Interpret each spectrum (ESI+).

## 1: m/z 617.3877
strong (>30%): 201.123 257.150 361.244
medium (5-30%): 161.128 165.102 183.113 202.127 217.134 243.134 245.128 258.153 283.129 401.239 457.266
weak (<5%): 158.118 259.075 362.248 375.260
Ion C28H53N6O9+, likely [M+H]+ of C28H52N6O9; structure open. Class: Fatty Acyls. Retention 3.1 min.
Assigned peaks: 161.128 C7H17N2O2+ | 165.102 C9H13N2O+ | 183.113 C9H15N2O2+ | 217.134 C13H17N2O+ | 243.134 C11H19N2O4+ | 245.128 C14H17N2O2+ | 257.150 C12H21N2O4+ | 283.129 C13H19N2O5+ | 361.244 C16H33N4O5+ | 375.260 C17H35N4O5+ | 401.239 C18H33N4O6+ | 457.266 C21H37N4O7+ (C7H16N2O2 lost)

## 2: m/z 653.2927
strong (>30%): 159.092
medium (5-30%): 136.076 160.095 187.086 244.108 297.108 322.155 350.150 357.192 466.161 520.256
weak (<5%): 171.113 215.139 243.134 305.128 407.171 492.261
Ion C32H41N6O9+, likely [M+H]+ of C32H40N6O9; structure open. Class: Polypeptides. Retention 3.1 min.
Candidates for C32H40N6O9 [M+H]+, with the chance of each: CC(C)CC(N)C(=O)NCC(=O)NC(Cc1c[nH]c2ccccc12)C(=O)NC(Cc1ccc(O)cc1)C(=O)NC(CC(=O)O)C(=O)O (in silico) (0.07) | CCC(C)C(N)C(=O)NCC(=O)NC(Cc1c[nH]c2ccccc12)C(=O)NC(Cc1ccc(O)cc1)C(=O)NC(CC(=O)O)C(=O)O (in silico) (0.04) | other (0.89)
Assigned peaks: 136.076 C8H10NO+ | 159.092 C10H11N2+ | 187.086 C11H11N2O+ | 244.108 C13H14N3O2+ | 297.108 C13H17N2O6+ | 322.155 C19H20N3O2+ | 350.150 C20H20N3O3+ | 466.161 C24H24N3O7+ (C8H17N3O2 lost)

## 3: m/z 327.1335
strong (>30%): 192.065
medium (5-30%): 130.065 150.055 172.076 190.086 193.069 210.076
Ion C18H19N2O4+, likely [M+H]+ of C18H18N2O4; structure open. Retention 3.1 min.
Assigned peaks: 130.065 C9H8N+ (C9H11NO4 lost) | 150.055 C8H8NO2+ (C10H11NO2 lost) | 172.076 C11H10NO+ (C7H9NO3 lost) | 190.086 C11H12NO2+ (C7H7NO2 lost) | 192.065 C10H10NO3+ (C8H9NO lost) | 210.076 C10H12NO4+ (C8H7N lost)

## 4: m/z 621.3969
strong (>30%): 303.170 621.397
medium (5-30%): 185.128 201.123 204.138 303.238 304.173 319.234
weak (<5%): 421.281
Ion C31H53N6O7+, likely [M+H]+ of C31H52N6O7; structure open. Class: Benzene and substituted derivatives. Retention 3.2 min.
Assigned peaks: 185.128 C9H17N2O2+ | 204.138 C13H18NO+ | 303.170 C17H23N2O3+ | 303.238 C14H31N4O3+ | 319.234 C14H31N4O4+ | 421.281 C22H37N4O4+ | 621.397 precursor

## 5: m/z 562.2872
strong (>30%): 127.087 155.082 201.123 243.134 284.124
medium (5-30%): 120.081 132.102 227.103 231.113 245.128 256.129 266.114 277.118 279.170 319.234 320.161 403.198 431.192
Ion C27H40N5O8+, likely [M+H]+ of C27H39N5O8; structure open. Class: Polypeptides. Retention 3.2 min.
Candidates for C27H39N5O8 [M+H]+, with the chance of each: CC(C)CC(NC(=O)C(Cc1ccccc1)NC(=O)C(CCC(=O)O)NC(=O)C1CCCN1C(=O)CN)C(=O)O (in silico) (0.11) | CCC(C)C(NC(=O)C(Cc1ccccc1)NC(=O)C(CCC(=O)O)NC(=O)C1CCCN1C(=O)CN)C(=O)O (in silico) (0.04) | other (0.85)
Assigned peaks: 120.081 C8H10N+ | 127.087 C6H11N2O+ | 132.102 C6H14NO2+ | 155.082 C7H11N2O2+ | 227.103 C10H15N2O4+ | 231.113 C13H15N2O2+ | 243.134 C11H19N2O4+ | 245.128 C14H17N2O2+ | 256.129 C11H18N3O4+ | 266.114 C12H16N3O4+ | 277.118 C14H17N2O4+ | 279.170 C15H23N2O3+ | 284.124 C12H18N3O5+ | 319.234 C14H31N4O4+ | 320.161 C16H22N3O4+ | 403.198 C20H27N4O5+ (C7H13NO3 lost) | 431.192 C21H27N4O6+ (C6H13NO2 lost)

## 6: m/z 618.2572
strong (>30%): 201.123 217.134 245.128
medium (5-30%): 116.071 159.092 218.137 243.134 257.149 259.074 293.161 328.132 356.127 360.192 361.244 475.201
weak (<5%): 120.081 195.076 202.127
Ion C29H40N5O8S+, likely [M+H]+ of C29H39N5O8S; structure open. Class: Polypeptides. Retention 3.2 min.
Candidates for C29H39N5O8S [M+H]+, with the chance of each: CS(=O)CCC(NC(=O)C1CCC(=O)N1)C(=O)N1CCCC1C(=O)NC(Cc1ccccc1)C(=O)N1CCCC1C(=O)O (in silico) (0.10) | other (0.90)
Assigned peaks: 116.071 C5H10NO2+ | 120.081 C8H10N+ | 159.092 C10H11N2+ | 195.076 C9H11N2O3+ | 217.134 C13H17N2O+ | 243.134 C11H19N2O4+ | 245.128 C14H17N2O2+ | 257.149 C12H21N2O4+ | 293.161 C14H21N4O3+ | 356.127 C15H22N3O5S+ | 361.244 C16H33N4O5+ | 475.201 C23H31N4O5S+ (C6H9NO3 lost)

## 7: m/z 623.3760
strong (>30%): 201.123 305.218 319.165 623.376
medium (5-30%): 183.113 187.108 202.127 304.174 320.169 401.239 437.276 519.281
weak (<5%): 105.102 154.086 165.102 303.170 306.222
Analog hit: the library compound | CC(=O)N(O)CCCCNC(=O)CCC(=O)N(O)CCCCCNC(=O)CCC(=O)N(O)CCCCCN | [M+H]+ | delta +76.0313 | +C6H4. That gives C30H50N6O8 ([M+H]+). The link is tentative. Retention 3.2 min.
Assigned peaks: 105.102 C4H13N2O+ | 154.086 C8H12NO2+ | 165.102 C9H13N2O+ | 183.113 C9H15N2O2+ | 187.108 C8H15N2O3+ | 305.218 C13H29N4O4+ | 401.239 C18H33N4O6+ | 437.276 C22H37N4O5+ (C8H14N2O3 lost) | 623.376 precursor

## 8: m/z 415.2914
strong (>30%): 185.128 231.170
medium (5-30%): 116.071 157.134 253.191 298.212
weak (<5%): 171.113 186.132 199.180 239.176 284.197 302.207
Ion C20H39N4O5+, likely [M+H]+ of C20H38N4O5; structure open. Class: Polypeptides. Retention 3.2 min.
Assigned peaks: 116.071 C5H10NO2+ | 157.134 C8H17N2O+ | 185.128 C9H17N2O2+ | 231.170 C11H23N2O3+ (C9H16N2O2 lost) | 239.176 C13H23N2O2+ (C7H16N2O3 lost) | 253.191 C14H25N2O2+ (C6H14N2O3 lost) | 284.197 C14H26N3O3+ (C6H13NO2 lost) | 298.212 C15H28N3O3+ (C5H11NO2 lost)

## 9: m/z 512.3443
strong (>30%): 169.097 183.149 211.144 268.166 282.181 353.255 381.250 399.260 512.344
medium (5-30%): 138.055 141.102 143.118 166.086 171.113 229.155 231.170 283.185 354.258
Ion C25H46N5O6+, likely [M+H]+ of C25H45N5O6; structure open. Retention 3.2 min.
Assigned peaks: 138.055 C7H8NO2+ | 141.102 C7H13N2O+ | 143.118 C7H15N2O+ | 166.086 C9H12NO2+ | 169.097 C8H13N2O2+ | 171.113 C8H15N2O2+ | 183.149 C10H19N2O+ | 211.144 C11H19N2O2+ | 229.155 C11H21N2O3+ | 231.170 C11H23N2O3+ | 268.166 C13H22N3O3+ | 282.181 C14H24N3O3+ | 353.255 C18H33N4O3+ (C7H13NO3 lost) | 381.250 C19H33N4O4+ (C6H13NO2 lost) | 399.260 C19H35N4O5+ (C6H11NO lost) | 512.344 precursor

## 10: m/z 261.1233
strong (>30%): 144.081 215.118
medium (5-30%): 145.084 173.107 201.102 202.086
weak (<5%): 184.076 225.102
Ion C14H17N2O3+, likely [M+H]+ of C14H16N2O3; structure open. Retention 3.3 min.
Assigned peaks: 144.081 C10H10N+ (C4H7NO3 lost) | 173.107 C11H13N2+ (C3H4O3 lost) | 201.102 C12H13N2O+ (C2H4O2 lost) | 202.086 C12H12NO2+ (C2H5NO lost) | 215.118 C13H15N2O+ (CH2O2 lost)

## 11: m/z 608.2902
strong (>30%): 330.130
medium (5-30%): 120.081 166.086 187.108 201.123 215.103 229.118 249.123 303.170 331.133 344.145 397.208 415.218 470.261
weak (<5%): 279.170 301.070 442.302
Ion C28H42N5O10+, likely [M+H]+ of C28H41N5O10; structure open. Class: Carboxylic acids and derivatives. Retention 3.3 min.
Assigned peaks: 120.081 C8H10N+ | 166.086 C9H12NO2+ | 187.108 C8H15N2O3+ | 215.103 C9H15N2O4+ | 229.118 C10H17N2O4+ | 249.123 C13H17N2O3+ | 279.170 C15H23N2O3+ | 303.170 C17H23N2O3+ | 330.130 C13H20N3O7+ | 344.145 C14H22N3O7+ | 415.218 C18H31N4O7+ (C10H11NO3 lost) | 470.261 C21H36N5O7+ (C7H6O3 lost)

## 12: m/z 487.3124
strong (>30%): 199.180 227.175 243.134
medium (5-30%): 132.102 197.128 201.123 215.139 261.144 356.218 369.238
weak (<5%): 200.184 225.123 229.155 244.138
Ion C23H43N4O7+, likely [M+H]+ of C23H42N4O7; structure open. Retention 3.3 min.
Assigned peaks: 132.102 C6H14NO2+ | 197.128 C10H17N2O2+ | 199.180 C11H23N2O+ | 215.139 C10H19N2O3+ | 227.175 C12H23N2O2+ | 243.134 C11H19N2O4+ | 261.144 C11H21N2O5+ | 356.218 C17H30N3O5+ (C6H13NO2 lost) | 369.238 C19H33N2O5+ (C4H10N2O2 lost)

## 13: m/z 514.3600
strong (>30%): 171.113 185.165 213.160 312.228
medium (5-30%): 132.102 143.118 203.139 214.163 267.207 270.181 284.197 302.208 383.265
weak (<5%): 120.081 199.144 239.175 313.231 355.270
Ion C25H48N5O6+, likely [M+H]+ of C25H47N5O6; structure open. Retention 3.3 min.
Assigned peaks: 132.102 C6H14NO2+ | 143.118 C7H15N2O+ | 171.113 C8H15N2O2+ | 185.165 C10H21N2O+ | 199.144 C10H19N2O2+ | 203.139 C9H19N2O3+ | 213.160 C11H21N2O2+ | 267.207 C15H27N2O2+ | 270.181 C13H24N3O3+ | 284.197 C14H26N3O3+ | 302.208 C14H28N3O4+ | 312.228 C16H30N3O3+ | 383.265 C19H35N4O4+ (C6H13NO2 lost)

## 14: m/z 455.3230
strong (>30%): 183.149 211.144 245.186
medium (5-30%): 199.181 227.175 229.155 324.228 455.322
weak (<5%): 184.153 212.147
Ion C23H43N4O5+, likely [M+H]+ of C23H42N4O5; structure open. Retention 3.4 min.
Assigned peaks: 183.149 C10H19N2O+ | 199.181 C11H23N2O+ | 211.144 C11H19N2O2+ | 227.175 C12H23N2O2+ | 229.155 C11H21N2O3+ | 245.186 C12H25N2O3+ | 324.228 C17H30N3O3+ (C6H13NO2 lost) | 455.322 precursor

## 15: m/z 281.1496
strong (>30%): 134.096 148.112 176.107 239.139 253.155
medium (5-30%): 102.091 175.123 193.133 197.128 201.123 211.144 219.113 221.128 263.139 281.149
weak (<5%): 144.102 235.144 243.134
Composition C14H21N2O4+; not identified further. Class: Carboxylic acids and derivatives. Retention 3.4 min.
Candidates for C14H20N2O4 [M+H]+, with the chance of each: CC(=O)NC(CCCCn1c(C)ccc1C=O)C(=O)O (in silico) (0.14) | CC(=O)NC1C=CC(CCC(NC(C)=O)C(=O)O)C=C1 (0.09) | CC(=O)NC(CCCCn1cccc1C(C)=O)C(=O)O (in silico) (0.04) | other (0.73)
Assigned peaks: 102.091 C5H12NO+ (C9H9NO3 lost) | 134.096 C9H12N+ (C5H9NO4 lost) | 144.102 C7H14NO2+ (C7H7NO2 lost) | 148.112 C10H14N+ (C4H7NO4 lost) | 175.123 C11H15N2+ (C3H6O4 lost) | 176.107 C11H14NO+ (C3H7NO3 lost) | 193.133 C11H17N2O+ (C3H4O3 lost) | 197.128 C10H17N2O2+ (C4H4O2 lost) | 211.144 C11H19N2O2+ (C3H2O2 lost) | 219.113 C12H15N2O2+ (C2H6O2 lost) | 221.128 C12H17N2O2+ (C2H4O2 lost) | 239.139 C12H19N2O3+ (C2H2O lost) | 253.155 C13H21N2O3+ (CO lost) | 263.139 C14H19N2O3+ (H2O lost) | 281.149 precursor

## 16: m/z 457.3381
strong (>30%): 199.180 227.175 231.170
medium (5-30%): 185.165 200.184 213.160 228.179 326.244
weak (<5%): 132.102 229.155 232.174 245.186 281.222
Ion C23H45N4O5+, likely [M+H]+ of C23H44N4O5; structure open. Retention 3.5 min.
Assigned peaks: 132.102 C6H14NO2+ | 185.165 C10H21N2O+ | 199.180 C11H23N2O+ | 213.160 C11H21N2O2+ | 227.175 C12H23N2O2+ | 231.170 C11H23N2O3+ | 245.186 C12H25N2O3+ | 326.244 C17H32N3O3+ (C6H13NO2 lost)

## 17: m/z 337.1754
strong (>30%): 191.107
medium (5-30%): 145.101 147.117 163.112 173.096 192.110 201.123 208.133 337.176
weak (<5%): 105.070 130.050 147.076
Ion C17H25N2O5+, likely [M+H]+ of C17H24N2O5; structure open. Class: Carboxylic acids and derivatives. Retention 3.5 min.
Candidates for C17H24N2O5 [M+H]+, with the chance of each: CCC1C=C(C(=O)NC(CCC(N)=O)C(=O)O)C2CCC(=O)C2C1 (in silico) (0.13) | other (0.87)
Assigned peaks: 105.070 C8H9+ | 130.050 C5H8NO3+ | 145.101 C11H13+ (C6H12N2O5 lost) | 147.117 C11H15+ (C6H10N2O5 lost) | 163.112 C11H15O+ (C6H10N2O4 lost) | 173.096 C12H13O+ (C5H12N2O4 lost) | 191.107 C12H15O2+ (C5H10N2O3 lost) | 208.133 C12H18NO2+ (C5H7NO3 lost) | 337.176 precursor

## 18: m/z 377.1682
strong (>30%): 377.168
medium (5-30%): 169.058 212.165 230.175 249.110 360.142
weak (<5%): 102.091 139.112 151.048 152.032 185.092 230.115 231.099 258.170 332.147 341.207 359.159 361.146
Ion C17H26N2NaO6+, likely [M+Na]+ of C17H26N2O6; structure open. Class: Carboxylic acids and derivatives. Retention 3.5 min.
Assigned peaks: 102.091 C5H12NO+ | 139.112 C9H15O+ | 151.048 C5H8N2NaO2+ | 152.032 C5H7NNaO3+ | 169.058 C5H10N2NaO3+ | 185.092 C8H13N2O3+ (C9H13NaO3 lost) | 212.165 C12H22NO2+ (C5H4NNaO4 lost) | 230.115 C12H17NNaO2+ (C5H9NO4 lost) | 230.175 C12H24NO3+ (C5H2NNaO3 lost) | 231.099 C12H16NaO3+ (C5H10N2O3 lost) | 249.110 C12H18NaO4+ (C5H8N2O2 lost) | 258.170 C13H24NO4+ (C4H2NNaO2 lost) | 332.147 C16H23NNaO5+ (CH3NO lost) | 359.159 C17H24N2NaO5+ (H2O lost) | 360.142 C17H23NNaO6+ (NH3 lost) | 377.168 precursor

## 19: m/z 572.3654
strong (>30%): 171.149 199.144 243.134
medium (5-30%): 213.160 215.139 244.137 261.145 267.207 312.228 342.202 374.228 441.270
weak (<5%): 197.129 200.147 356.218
Ion C27H50N5O8+, likely [M+H]+ of C27H49N5O8; structure open. Class: Carboxylic acids and derivatives. Retention 3.5 min.
Assigned peaks: 171.149 C9H19N2O+ | 199.144 C10H19N2O2+ | 213.160 C11H21N2O2+ | 215.139 C10H19N2O3+ | 243.134 C11H19N2O4+ | 261.145 C11H21N2O5+ | 267.207 C15H27N2O2+ | 312.228 C16H30N3O3+ | 342.202 C16H28N3O5+ | 356.218 C17H30N3O5+ | 374.228 C17H32N3O6+ (C10H18N2O2 lost) | 441.270 C21H37N4O6+ (C6H13NO2 lost)

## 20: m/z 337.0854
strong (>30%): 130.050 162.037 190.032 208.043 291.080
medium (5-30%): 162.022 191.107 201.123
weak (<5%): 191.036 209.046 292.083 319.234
Ion C15H17N2O5S+, likely [M+H]+ of C15H16N2O5S; structure open. Class: Carboxylic acids and derivatives. Retention 3.6 min.
Assigned peaks: 130.050 C5H8NO3+ | 162.022 C5H8NO3S+ (C10H9NO2 lost) | 162.037 C9H8NS+ (C6H9NO5 lost) | 190.032 C10H8NOS+ (C5H9NO4 lost) | 191.107 C12H15O2+ (C3H2N2O3S lost) | 208.043 C10H10NO2S+ (C5H7NO3 lost) | 291.080 C14H15N2O3S+ (CH2O2 lost)

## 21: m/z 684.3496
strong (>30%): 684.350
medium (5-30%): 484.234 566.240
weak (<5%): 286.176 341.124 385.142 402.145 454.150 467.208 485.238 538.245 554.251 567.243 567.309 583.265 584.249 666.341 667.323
Precursor ion composition C34H47FN7O7+; no structure assigned. Retention 3.6 min.
Assigned peaks: 554.251 C27H33FN7O5+ (C7H14O2 lost) | 566.240 C29H33FN5O6+ (C5H14N2O lost) | 583.265 C29H36FN6O6+ (C5H11NO lost) | 584.249 C29H35FN5O7+ (C5H12N2 lost) | 666.341 C34H45FN7O6+ (H2O lost) | 667.323 C34H44FN6O7+ (NH3 lost) | 684.350 precursor

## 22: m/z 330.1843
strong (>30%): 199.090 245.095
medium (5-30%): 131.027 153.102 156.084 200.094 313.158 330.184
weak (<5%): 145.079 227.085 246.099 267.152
Best ion formula, uncertain: C15H28N3O3S+. Retention 3.6 min.
Assigned peaks: 131.027 C4H7N2OS+ (C11H21NO2 lost) | 153.102 C8H13N2O+ (C7H15NO2S lost) | 156.084 C8H14NS+ (C7H14N2O3 lost) | 199.090 C9H15N2OS+ (C6H13NO2 lost) | 227.085 C10H15N2O2S+ (C5H13NO lost) | 245.095 C10H17N2O3S+ (C5H11N lost) | 313.158 C15H25N2O3S+ (NH3 lost) | 330.184 precursor

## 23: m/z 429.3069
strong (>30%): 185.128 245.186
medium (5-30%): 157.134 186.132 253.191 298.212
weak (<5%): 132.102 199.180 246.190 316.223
Ion C21H41N4O5+, likely [M+H]+ of C21H40N4O5; structure open. Class: Polypeptides. Retention 3.6 min.
Assigned peaks: 157.134 C8H17N2O+ | 185.128 C9H17N2O2+ | 245.186 C12H25N2O3+ (C9H16N2O2 lost) | 253.191 C14H25N2O2+ (C7H16N2O3 lost) | 298.212 C15H28N3O3+ (C6H13NO2 lost)

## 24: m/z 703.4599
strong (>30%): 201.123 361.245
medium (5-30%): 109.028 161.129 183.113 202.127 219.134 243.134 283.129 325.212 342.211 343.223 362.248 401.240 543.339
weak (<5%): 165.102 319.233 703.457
Ion C33H63N6O10+, likely [M+H]+ of C33H62N6O10; structure open. Class: Fatty Acyls. Retention 3.6 min.
Assigned peaks: 109.028 C6H5O2+ | 161.129 C7H17N2O2+ | 165.102 C9H13N2O+ | 183.113 C9H15N2O2+ | 219.134 C9H19N2O4+ | 243.134 C11H19N2O4+ | 283.129 C13H19N2O5+ | 319.233 C14H31N4O4+ | 361.245 C16H33N4O5+ | 543.339 C26H47N4O8+ (C7H16N2O2 lost) | 703.457 precursor

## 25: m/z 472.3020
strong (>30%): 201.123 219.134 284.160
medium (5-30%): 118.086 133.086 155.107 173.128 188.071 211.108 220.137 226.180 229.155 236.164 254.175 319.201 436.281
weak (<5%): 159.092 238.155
Ion C23H42N3O7+, likely [M+H]+ of C23H41N3O7; structure open. Retention 3.6 min.
Assigned peaks: 118.086 C5H12NO2+ | 133.086 C6H13O3+ | 155.107 C9H15O2+ | 159.092 C10H11N2+ | 173.128 C8H17N2O2+ | 188.071 C11H10NO2+ | 211.108 C10H15N2O3+ | 219.134 C9H19N2O4+ | 226.180 C13H24NO2+ | 229.155 C11H21N2O3+ | 236.164 C14H22NO2+ | 238.155 C12H20N3O2+ | 254.175 C14H24NO3+ | 284.160 C13H22N3O4+ (C10H20O3 lost) | 436.281 C23H38N3O5+ (2 H2O lost)

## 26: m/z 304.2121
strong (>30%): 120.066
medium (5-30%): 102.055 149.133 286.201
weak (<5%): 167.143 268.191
Ion C15H30NO5+, likely [M+H]+ of C15H29NO5; structure open. Retention 3.6 min.
Candidates for C15H29NO5 [M+H]+, with the chance of each: CCCCCCCCC(O)CC(=O)NC(C(=O)O)C(C)O (in silico) (0.07) | 4-hydroxy-2-(3-hydroxyundecanoylamino)butanoic acid, CCCCCCCCC(O)CC(=O)NC(CCO)C(=O)O (in silico) (0.07) | other (0.86)
Assigned peaks: 102.055 C4H8NO2+ | 120.066 C4H10NO3+ (C11H20O2 lost) | 149.133 C11H17+ (C4H13NO5 lost) | 167.143 C11H19O+ (C4H11NO4 lost) | 268.191 C15H26NO3+ (2 H2O lost) | 286.201 C15H28NO4+ (H2O lost)

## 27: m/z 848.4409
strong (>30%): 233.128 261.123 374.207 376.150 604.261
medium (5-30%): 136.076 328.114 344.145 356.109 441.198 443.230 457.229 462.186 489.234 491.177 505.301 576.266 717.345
Ion C40H62N7O13+, likely [M+H]+ of C40H61N7O13; structure open. Class: Polypeptides. Retention 3.7 min.
Assigned peaks: 136.076 C8H10NO+ | 233.128 C13H17N2O2+ | 261.123 C14H17N2O3+ | 604.261 C28H38N5O10+

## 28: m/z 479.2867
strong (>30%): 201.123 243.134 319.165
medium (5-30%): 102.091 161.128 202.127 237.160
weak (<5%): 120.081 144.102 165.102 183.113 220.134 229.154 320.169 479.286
Ion C24H39N4O6+, likely [M+H]+ of C24H38N4O6; structure open. Class: Benzene and substituted derivatives. Retention 3.7 min.
Candidates for C24H38N4O6 [M+H]+, with the chance of each: Terragine D, CC(=O)NCCCCCN(O)C(=O)CCC(=O)NCCCCCN(O)C(=O)Cc1ccccc1 (0.17) | CC(=O)N(O)CCCCCNC(=O)CCC(=O)N(O)CCCCCNC(=O)Cc1ccccc1 (in silico) (0.05) | other (0.78)
Assigned peaks: 102.091 C5H12NO+ | 144.102 C7H14NO2+ | 161.128 C7H17N2O2+ | 165.102 C9H13N2O+ | 237.160 C13H21N2O2+ | 243.134 C11H19N2O4+ | 319.165 C17H23N2O4+ (C7H16N2O2 lost) | 479.286 precursor

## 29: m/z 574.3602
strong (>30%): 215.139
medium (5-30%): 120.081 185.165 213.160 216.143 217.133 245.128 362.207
Ion C30H48N5O6+, likely [M+H]+ of C30H47N5O6; structure open. Class: Polypeptides. Retention 3.7 min.
Assigned peaks: 120.081 C8H10N+ | 185.165 C10H21N2O+ | 213.160 C11H21N2O2+ | 215.139 C10H19N2O3+ | 217.133 C13H17N2O+ | 245.128 C14H17N2O2+ | 362.207 C19H28N3O4+

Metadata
Organism or sample type: Streptomyces sp.
MS platform: Q Exactive
Study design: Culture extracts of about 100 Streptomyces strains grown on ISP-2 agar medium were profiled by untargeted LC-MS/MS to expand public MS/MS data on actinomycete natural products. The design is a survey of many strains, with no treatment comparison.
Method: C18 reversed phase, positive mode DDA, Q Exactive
Time: 14 days
Material: culture extract
Extract: methanol
Medium: ISP-2 agar
Project: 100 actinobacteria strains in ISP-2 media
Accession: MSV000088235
